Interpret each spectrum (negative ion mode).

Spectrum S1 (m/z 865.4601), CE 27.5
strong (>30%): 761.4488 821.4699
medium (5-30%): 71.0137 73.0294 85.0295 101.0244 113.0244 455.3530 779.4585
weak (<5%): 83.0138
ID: Ion C45H69O16-, likely [M-H]- of C45H70O16; structure open. Confidence 0.95.
Peaks: 71.0137: C3H3O2- | 73.0294: C3H5O2- | 83.0138: C4H3O2- | 85.0295: C4H5O2- | 101.0244: C4H5O3- | 113.0244: C5H5O3- | 455.3530: C30H47O3- | 761.4488: C42H65O12- | 779.4585: C42H67O13- (loss of C3H2O3) | 821.4699: C44H69O14- (loss of CO2)

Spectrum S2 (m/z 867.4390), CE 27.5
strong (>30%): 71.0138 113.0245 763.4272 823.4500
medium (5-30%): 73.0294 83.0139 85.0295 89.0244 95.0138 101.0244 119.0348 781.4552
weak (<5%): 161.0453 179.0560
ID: Ion C44H67O17-, likely [M-H]- of C44H68O17; structure open. Confidence 0.98.
Peaks: 71.0138: C3H3O2- | 73.0294: C3H5O2- | 83.0139: C4H3O2- | 85.0295: C4H5O2- | 89.0244: C3H5O3- | 95.0138: C5H3O2- | 101.0244: C4H5O3- | 113.0245: C5H5O3- | 119.0348: C4H7O4- | 161.0453: C6H9O5- | 179.0560: C6H11O6- | 763.4272: C41H63O13- | 823.4500: C43H67O15- (loss of CO2)

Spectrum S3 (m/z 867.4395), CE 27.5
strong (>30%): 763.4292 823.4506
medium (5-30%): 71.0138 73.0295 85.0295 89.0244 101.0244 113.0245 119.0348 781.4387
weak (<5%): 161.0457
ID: Ion C44H67O17-, likely [M-H]- of C44H68O17; structure open. Confidence 0.98.
Peaks: 71.0138: C3H3O2- | 73.0295: C3H5O2- | 85.0295: C4H5O2- | 89.0244: C3H5O3- | 101.0244: C4H5O3- | 113.0245: C5H5O3- | 119.0348: C4H7O4- | 161.0457: C6H9O5- | 763.4292: C41H63O13- | 781.4387: C41H65O14- (loss of C3H2O3) | 823.4506: C43H67O15- (loss of CO2)

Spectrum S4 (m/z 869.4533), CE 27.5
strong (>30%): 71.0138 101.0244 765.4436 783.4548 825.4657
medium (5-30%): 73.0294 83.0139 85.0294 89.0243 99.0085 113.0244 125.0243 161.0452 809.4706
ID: Ion C44H69O17-, likely [M-H]- of C44H70O17; structure open. Confidence 0.97.
Peaks: 71.0138: C3H3O2- | 73.0294: C3H5O2- | 83.0139: C4H3O2- | 85.0294: C4H5O2- | 89.0243: C3H5O3- | 99.0085: C4H3O3- | 101.0244: C4H5O3- | 113.0244: C5H5O3- | 125.0243: C6H5O3- | 161.0452: C6H9O5- | 765.4436: C41H65O13- | 783.4548: C41H67O14- (loss of C3H2O3) | 825.4657: C43H69O15- (loss of CO2)

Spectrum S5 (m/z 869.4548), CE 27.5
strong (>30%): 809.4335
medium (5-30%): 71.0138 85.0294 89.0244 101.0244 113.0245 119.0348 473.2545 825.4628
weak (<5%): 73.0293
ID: Ion formula C44H69O17-; adduct and structure open. Confidence 1.00.
Peaks: 71.0138: C3H3O2- | 73.0293: C3H5O2- | 85.0294: C4H5O2- | 89.0244: C3H5O3- | 101.0244: C4H5O3- | 113.0245: C5H5O3- | 119.0348: C4H7O4- | 473.2545: C27H37O7- | 809.4335: C42H65O15- (loss of C2H4O2) | 825.4628: C43H69O15- (loss of CO2)

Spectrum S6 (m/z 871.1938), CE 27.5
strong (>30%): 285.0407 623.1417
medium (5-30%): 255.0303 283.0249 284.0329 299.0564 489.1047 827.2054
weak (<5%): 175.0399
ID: Ion C40H39O22-, likely [M-H]- of C40H40O22; structure open. Confidence 0.94.
Peaks: 175.0399: C10H7O3- | 284.0329: C15H8O6-• | 285.0407: C15H9O6- | 299.0564: C16H11O6- | 489.1047: C23H21O12- | 623.1417: C31H27O14- | 827.2054: C39H39O20- (loss of CO2)

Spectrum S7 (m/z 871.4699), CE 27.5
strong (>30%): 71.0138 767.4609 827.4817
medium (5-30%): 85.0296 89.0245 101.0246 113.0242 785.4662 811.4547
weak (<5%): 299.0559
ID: Ion C44H71O17-, likely [M-H]- of C44H72O17; structure open. Confidence 0.91.
Peaks: 71.0138: C3H3O2- | 85.0296: C4H5O2- | 89.0245: C3H5O3- | 101.0246: C4H5O3- | 113.0242: C5H5O3- | 299.0559: C16H11O6- | 767.4609: C41H67O13- | 827.4817: C43H71O15- (loss of CO2)

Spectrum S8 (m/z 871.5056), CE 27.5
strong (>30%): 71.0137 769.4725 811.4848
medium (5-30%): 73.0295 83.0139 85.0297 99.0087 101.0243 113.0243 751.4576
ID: Ion formula C45H75O16-; adduct and structure open. Confidence 0.98.
Peaks: 71.0137: C3H3O2- | 73.0295: C3H5O2- | 83.0139: C4H3O2- | 85.0297: C4H5O2- | 99.0087: C4H3O3- | 101.0243: C4H5O3- | 113.0243: C5H5O3- | 811.4848: C43H71O14- (loss of C2H4O2)

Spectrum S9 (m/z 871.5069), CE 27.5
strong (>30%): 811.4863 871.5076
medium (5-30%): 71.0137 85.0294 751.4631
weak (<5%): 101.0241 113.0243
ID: Ion formula C45H75O16-; adduct and structure open. Confidence 0.98.
Peaks: 71.0137: C3H3O2- | 85.0294: C4H5O2- | 101.0241: C4H5O3- | 113.0243: C5H5O3- | 751.4631: C41H67O12- | 811.4863: C43H71O14- (loss of C2H4O2) | 871.5076: C45H75O16- precursor

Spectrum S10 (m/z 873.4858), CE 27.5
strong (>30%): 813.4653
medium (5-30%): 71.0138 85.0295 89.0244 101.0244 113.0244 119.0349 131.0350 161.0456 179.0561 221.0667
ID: Ion C44H73O17-, likely [M+CH3COO]- of C42H70O15; structure open. Confidence 0.93.
Peaks: 71.0138: C3H3O2- | 85.0295: C4H5O2- | 89.0244: C3H5O3- | 101.0244: C4H5O3- | 113.0244: C5H5O3- | 119.0349: C4H7O4- | 131.0350: C5H7O4- | 161.0456: C6H9O5- | 179.0561: C6H11O6- | 221.0667: C8H13O7- | 813.4653: C42H69O15- (loss of C2H4O2)

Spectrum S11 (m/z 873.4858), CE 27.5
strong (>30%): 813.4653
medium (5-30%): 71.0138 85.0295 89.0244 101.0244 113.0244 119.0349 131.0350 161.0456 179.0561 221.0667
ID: Ion C44H73O17-, likely [M+CH3COO]- of C42H70O15; structure open. Confidence 0.93.
Peaks: 71.0138: C3H3O2- | 85.0295: C4H5O2- | 89.0244: C3H5O3- | 101.0244: C4H5O3- | 113.0244: C5H5O3- | 119.0349: C4H7O4- | 131.0350: C5H7O4- | 161.0456: C6H9O5- | 179.0561: C6H11O6- | 221.0667: C8H13O7- | 813.4653: C42H69O15- (loss of C2H4O2)

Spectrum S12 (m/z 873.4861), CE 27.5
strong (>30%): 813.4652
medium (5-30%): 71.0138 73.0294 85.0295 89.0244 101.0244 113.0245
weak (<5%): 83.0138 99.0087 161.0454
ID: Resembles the [M+CH3COO]- spectrum of 26-(Hexopyranosyloxy)-1,21-dihydroxy-9,19-cyclolanost-24-en-3-yl hexopyranoside (CC(=CCCC(CO)C1CCC2(C)C3CCC4C(C)(C)C(OC5OC(CO)C(O)C(O)C5O)CC(O)C45CC35CCC12C)COC1OC(CO)C(O)C(O)C1O, m/z 857.4904); the precursor differs by +O. Likely C42H70O15, observed as [M+CH3COO]-. Most simply an extra oxygen (hydroxylated or oxidized form), position undetermined. The formula is firmer than the structure.
Peaks: 85.0295: C4H5O2- | 89.0244: C3H5O3- | 101.0244: C4H5O3- | 113.0245: C5H5O3- | 161.0454: C6H9O5- | 813.4652: C42H69O15- (loss of C2H4O2)

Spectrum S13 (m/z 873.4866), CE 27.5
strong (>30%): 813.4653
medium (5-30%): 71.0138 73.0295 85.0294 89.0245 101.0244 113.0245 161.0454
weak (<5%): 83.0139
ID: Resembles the [M+CH3COO]- spectrum of 26-(Hexopyranosyloxy)-1,21-dihydroxy-9,19-cyclolanost-24-en-3-yl hexopyranoside (CC(=CCCC(CO)C1CCC2(C)C3CCC4C(C)(C)C(OC5OC(CO)C(O)C(O)C5O)CC(O)C45CC35CCC12C)COC1OC(CO)C(O)C(O)C1O, m/z 857.4904); the precursor differs by +O. So [M+CH3COO]- of C42H70O15. Suggests an extra oxygen (hydroxylated or oxidized form). The link is tentative.
Peaks: 85.0294: C4H5O2- | 89.0245: C3H5O3- | 101.0244: C4H5O3- | 113.0245: C5H5O3- | 161.0454: C6H9O5- | 813.4653: C42H69O15- (loss of C2H4O2)

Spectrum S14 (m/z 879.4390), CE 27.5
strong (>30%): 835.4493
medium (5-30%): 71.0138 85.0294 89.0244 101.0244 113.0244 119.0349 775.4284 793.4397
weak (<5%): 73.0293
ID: Ion C45H67O17-, likely [M-H]- of C45H68O17; structure open. Confidence 0.98.
Peaks: 71.0138: C3H3O2- | 73.0293: C3H5O2- | 85.0294: C4H5O2- | 89.0244: C3H5O3- | 101.0244: C4H5O3- | 113.0244: C5H5O3- | 119.0349: C4H7O4- | 775.4284: C42H63O13- | 793.4397: C42H65O14- (loss of C3H2O3) | 835.4493: C44H67O15- (loss of CO2)

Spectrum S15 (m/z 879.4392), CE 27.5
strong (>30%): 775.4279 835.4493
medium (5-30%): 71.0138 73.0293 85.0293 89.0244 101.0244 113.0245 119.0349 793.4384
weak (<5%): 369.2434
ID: Ion C45H67O17-, likely [M-H]- of C45H68O17; structure open. Confidence 0.97.
Peaks: 71.0138: C3H3O2- | 73.0293: C3H5O2- | 85.0293: C4H5O2- | 89.0244: C3H5O3- | 101.0244: C4H5O3- | 113.0245: C5H5O3- | 119.0349: C4H7O4- | 369.2434: C24H33O3- | 775.4279: C42H63O13- | 793.4384: C42H65O14- (loss of C3H2O3) | 835.4493: C44H67O15- (loss of CO2)

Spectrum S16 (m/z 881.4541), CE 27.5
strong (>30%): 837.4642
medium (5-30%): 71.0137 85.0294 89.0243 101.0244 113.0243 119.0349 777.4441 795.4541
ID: Ion C45H69O17-, likely [M-H]- of C45H70O17; structure open. Confidence 0.97.
Peaks: 71.0137: C3H3O2- | 85.0294: C4H5O2- | 89.0243: C3H5O3- | 101.0244: C4H5O3- | 113.0243: C5H5O3- | 119.0349: C4H7O4- | 777.4441: C42H65O13- | 795.4541: C42H67O14- (loss of C3H2O3) | 837.4642: C44H69O15- (loss of CO2)

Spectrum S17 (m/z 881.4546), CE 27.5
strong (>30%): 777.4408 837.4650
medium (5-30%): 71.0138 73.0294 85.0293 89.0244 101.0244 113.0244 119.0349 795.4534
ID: Ion C45H69O17-, likely [M-H]- of C45H70O17; structure open. Confidence 0.96.
Peaks: 71.0138: C3H3O2- | 73.0294: C3H5O2- | 85.0293: C4H5O2- | 89.0244: C3H5O3- | 101.0244: C4H5O3- | 113.0244: C5H5O3- | 119.0349: C4H7O4- | 795.4534: C42H67O14- (loss of C3H2O3) | 837.4650: C44H69O15- (loss of CO2)

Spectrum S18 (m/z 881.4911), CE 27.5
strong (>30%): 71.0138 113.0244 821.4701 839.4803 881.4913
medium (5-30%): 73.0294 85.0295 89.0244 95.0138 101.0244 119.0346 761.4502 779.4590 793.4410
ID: Ion formula C46H73O16-; adduct and structure open. Confidence 0.93.
Peaks: 71.0138: C3H3O2- | 73.0294: C3H5O2- | 85.0295: C4H5O2- | 89.0244: C3H5O3- | 95.0138: C5H3O2- | 101.0244: C4H5O3- | 113.0244: C5H5O3- | 119.0346: C4H7O4- | 761.4502: C42H65O12- | 779.4590: C42H67O13- | 793.4410: C42H65O14- (loss of C4H8O2) | 821.4701: C44H69O14- (loss of C2H4O2) | 839.4803: C44H71O15- (loss of C2H2O) | 881.4913: C46H73O16- precursor

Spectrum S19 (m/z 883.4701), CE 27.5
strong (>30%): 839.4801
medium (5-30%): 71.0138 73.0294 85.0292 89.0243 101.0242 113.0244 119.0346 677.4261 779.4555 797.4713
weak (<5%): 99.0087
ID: Ion C45H71O17-, likely [M-H]- of C45H72O17; structure open. Confidence 0.97.
Peaks: 71.0138: C3H3O2- | 73.0294: C3H5O2- | 85.0292: C4H5O2- | 89.0243: C3H5O3- | 99.0087: C4H3O3- | 101.0242: C4H5O3- | 113.0244: C5H5O3- | 119.0346: C4H7O4- | 677.4261: C38H61O10- | 797.4713: C42H69O14- (loss of C3H2O3) | 839.4801: C44H71O15- (loss of CO2)

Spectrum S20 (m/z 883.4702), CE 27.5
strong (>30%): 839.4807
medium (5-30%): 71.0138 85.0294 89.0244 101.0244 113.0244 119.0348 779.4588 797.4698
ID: Ion C45H71O17-, likely [M-H]- of C45H72O17; structure open. Confidence 0.98.
Peaks: 71.0138: C3H3O2- | 85.0294: C4H5O2- | 89.0244: C3H5O3- | 101.0244: C4H5O3- | 113.0244: C5H5O3- | 119.0348: C4H7O4- | 779.4588: C42H67O13- | 797.4698: C42H69O14- (loss of C3H2O3) | 839.4807: C44H71O15- (loss of CO2)

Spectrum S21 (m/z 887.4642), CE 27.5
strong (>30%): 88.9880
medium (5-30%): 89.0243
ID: Ion formula C44H71O18-; adduct and structure open. Confidence 0.95.
Peaks: 88.9880: C2HO4- | 89.0243: C3H5O3-

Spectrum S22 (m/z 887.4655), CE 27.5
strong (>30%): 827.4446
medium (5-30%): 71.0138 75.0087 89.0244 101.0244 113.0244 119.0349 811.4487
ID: Ion formula C44H71O18-; adduct and structure open. Confidence 0.98.
Peaks: 71.0138: C3H3O2- | 75.0087: C2H3O3- | 89.0244: C3H5O3- | 101.0244: C4H5O3- | 113.0244: C5H5O3- | 119.0349: C4H7O4- | 811.4487: C42H67O15- (loss of C2H4O3) | 827.4446: C42H67O16- (loss of C2H4O2)

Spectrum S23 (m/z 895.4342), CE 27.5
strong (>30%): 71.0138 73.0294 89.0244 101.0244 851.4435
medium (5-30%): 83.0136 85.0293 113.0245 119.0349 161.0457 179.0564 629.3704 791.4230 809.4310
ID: Ion C45H67O18-, likely [M-H]- of C45H68O18; structure open. Confidence 0.91.
Peaks: 71.0138: C3H3O2- | 73.0294: C3H5O2- | 83.0136: C4H3O2- | 85.0293: C4H5O2- | 89.0244: C3H5O3- | 101.0244: C4H5O3- | 113.0245: C5H5O3- | 119.0349: C4H7O4- | 161.0457: C6H9O5- | 179.0564: C6H11O6- | 629.3704: C36H53O9- | 791.4230: C42H63O14- | 851.4435: C44H67O16- (loss of CO2)

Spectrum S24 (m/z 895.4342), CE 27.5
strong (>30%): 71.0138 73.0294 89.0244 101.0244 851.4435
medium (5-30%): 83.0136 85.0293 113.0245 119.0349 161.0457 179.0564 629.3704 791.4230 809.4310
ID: Ion C45H67O18-, likely [M-H]- of C45H68O18; structure open. Confidence 0.91.
Peaks: 71.0138: C3H3O2- | 73.0294: C3H5O2- | 83.0136: C4H3O2- | 85.0293: C4H5O2- | 89.0244: C3H5O3- | 101.0244: C4H5O3- | 113.0245: C5H5O3- | 119.0349: C4H7O4- | 161.0457: C6H9O5- | 179.0564: C6H11O6- | 629.3704: C36H53O9- | 791.4230: C42H63O14- | 851.4435: C44H67O16- (loss of CO2)

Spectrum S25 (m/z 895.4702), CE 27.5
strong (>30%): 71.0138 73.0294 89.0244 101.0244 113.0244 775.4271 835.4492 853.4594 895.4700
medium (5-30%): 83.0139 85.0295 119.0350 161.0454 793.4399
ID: Ion formula C46H71O17-; adduct and structure open. Confidence 0.99.
Peaks: 71.0138: C3H3O2- | 73.0294: C3H5O2- | 83.0139: C4H3O2- | 85.0295: C4H5O2- | 89.0244: C3H5O3- | 101.0244: C4H5O3- | 113.0244: C5H5O3- | 119.0350: C4H7O4- | 161.0454: C6H9O5- | 775.4271: C42H63O13- | 793.4399: C42H65O14- | 835.4492: C44H67O15- (loss of C2H4O2) | 853.4594: C44H69O16- (loss of C2H2O) | 895.4700: C46H71O17- precursor

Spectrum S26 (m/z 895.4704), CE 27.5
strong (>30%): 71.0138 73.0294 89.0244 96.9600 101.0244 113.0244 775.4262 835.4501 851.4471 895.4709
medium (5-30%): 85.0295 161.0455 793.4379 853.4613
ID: Ion formula C46H71O17-; adduct and structure open. Confidence 0.99.
Peaks: 71.0138: C3H3O2- | 73.0294: C3H5O2- | 85.0295: C4H5O2- | 89.0244: C3H5O3- | 101.0244: C4H5O3- | 113.0244: C5H5O3- | 161.0455: C6H9O5- | 775.4262: C42H63O13- | 793.4379: C42H65O14- | 835.4501: C44H67O15- (loss of C2H4O2) | 851.4471: C44H67O16- (loss of C2H4O) | 853.4613: C44H69O16- (loss of C2H2O) | 895.4709: C46H71O17- precursor

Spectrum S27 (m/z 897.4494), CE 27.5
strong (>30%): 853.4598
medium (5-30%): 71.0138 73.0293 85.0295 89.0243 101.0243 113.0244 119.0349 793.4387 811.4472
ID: Ion C45H69O18-, likely [M-H]- of C45H70O18; structure open. Confidence 0.91.
Peaks: 71.0138: C3H3O2- | 73.0293: C3H5O2- | 85.0295: C4H5O2- | 89.0243: C3H5O3- | 101.0243: C4H5O3- | 113.0244: C5H5O3- | 119.0349: C4H7O4- | 793.4387: C42H65O14- | 811.4472: C42H67O15- (loss of C3H2O3) | 853.4598: C44H69O16- (loss of CO2)

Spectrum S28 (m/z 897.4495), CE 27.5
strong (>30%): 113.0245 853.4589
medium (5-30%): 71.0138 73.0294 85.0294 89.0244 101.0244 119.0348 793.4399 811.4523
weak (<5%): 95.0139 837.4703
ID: Ion C45H69O18-, likely [M-H]- of C45H70O18; structure open. Confidence 0.91.
Peaks: 71.0138: C3H3O2- | 73.0294: C3H5O2- | 85.0294: C4H5O2- | 89.0244: C3H5O3- | 95.0139: C5H3O2- | 101.0244: C4H5O3- | 113.0245: C5H5O3- | 119.0348: C4H7O4- | 793.4399: C42H65O14- | 811.4523: C42H67O15- (loss of C3H2O3) | 853.4589: C44H69O16- (loss of CO2)

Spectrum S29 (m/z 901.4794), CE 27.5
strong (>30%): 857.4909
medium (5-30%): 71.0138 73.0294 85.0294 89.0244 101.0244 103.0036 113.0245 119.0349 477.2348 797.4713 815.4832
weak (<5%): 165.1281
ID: Ion C45H73O18-, likely [M-H]- of C45H74O18; structure open. Confidence 0.91.
Peaks: 71.0138: C3H3O2- | 73.0294: C3H5O2- | 85.0294: C4H5O2- | 89.0244: C3H5O3- | 101.0244: C4H5O3- | 103.0036: C3H3O4- | 113.0245: C5H5O3- | 119.0349: C4H7O4- | 165.1281: C11H17O- | 477.2348: C22H37O11- | 797.4713: C42H69O14- | 815.4832: C42H71O15- (loss of C3H2O3) | 857.4909: C44H73O16- (loss of CO2)

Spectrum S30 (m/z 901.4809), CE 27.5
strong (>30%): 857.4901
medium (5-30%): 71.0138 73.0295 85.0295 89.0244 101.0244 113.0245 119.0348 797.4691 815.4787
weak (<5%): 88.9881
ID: Ion C45H73O18-, likely [M-H]- of C45H74O18; structure open. Confidence 0.91.
Peaks: 71.0138: C3H3O2- | 73.0295: C3H5O2- | 85.0295: C4H5O2- | 88.9881: C2HO4- | 89.0244: C3H5O3- | 101.0244: C4H5O3- | 113.0245: C5H5O3- | 119.0348: C4H7O4- | 797.4691: C42H69O14- | 815.4787: C42H71O15- (loss of C3H2O3) | 857.4901: C44H73O16- (loss of CO2)

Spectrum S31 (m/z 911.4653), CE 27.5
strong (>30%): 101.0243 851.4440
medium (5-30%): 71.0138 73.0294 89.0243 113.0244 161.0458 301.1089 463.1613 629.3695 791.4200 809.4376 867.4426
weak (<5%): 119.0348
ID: Ion formula C46H71O18-; adduct and structure open. Confidence 0.98.
Peaks: 71.0138: C3H3O2- | 73.0294: C3H5O2- | 89.0243: C3H5O3- | 101.0243: C4H5O3- | 113.0244: C5H5O3- | 119.0348: C4H7O4- | 161.0458: C6H9O5- | 301.1089: C17H17O5- | 463.1613: C23H27O10- | 629.3695: C36H53O9- | 851.4440: C44H67O16- (loss of C2H4O2) | 867.4426: C44H67O17- (loss of C2H4O)

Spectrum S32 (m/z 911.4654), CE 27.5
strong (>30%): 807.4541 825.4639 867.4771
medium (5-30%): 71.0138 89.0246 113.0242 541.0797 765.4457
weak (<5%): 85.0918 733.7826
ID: Ion C46H71O18-, likely [M-H]- of C46H72O18; structure open. Confidence 0.94.
Peaks: 71.0138: C3H3O2- | 89.0246: C3H5O3- | 113.0242: C5H5O3- | 765.4457: C41H65O13- | 807.4541: C43H67O14- | 825.4639: C43H69O15- (loss of C3H2O3) | 867.4771: C45H71O16- (loss of CO2)

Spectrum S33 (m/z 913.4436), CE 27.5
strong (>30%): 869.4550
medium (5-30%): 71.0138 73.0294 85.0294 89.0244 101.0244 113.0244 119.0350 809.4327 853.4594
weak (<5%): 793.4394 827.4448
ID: Ion C45H69O19-, likely [M-H]- of C45H70O19; structure open. Confidence 0.99.
Peaks: 71.0138: C3H3O2- | 73.0294: C3H5O2- | 85.0294: C4H5O2- | 89.0244: C3H5O3- | 101.0244: C4H5O3- | 113.0244: C5H5O3- | 119.0350: C4H7O4- | 793.4394: C42H65O14- | 809.4327: C42H65O15- | 827.4448: C42H67O16- (loss of C3H2O3) | 869.4550: C44H69O17- (loss of CO2)

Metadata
Species named by the depositors: Astragalus membranaceus
Mass spectrometer: Q Exactive
Dataset: Reference metabolome of Astragalus membranaceus, several tissues, redundant spectra removed
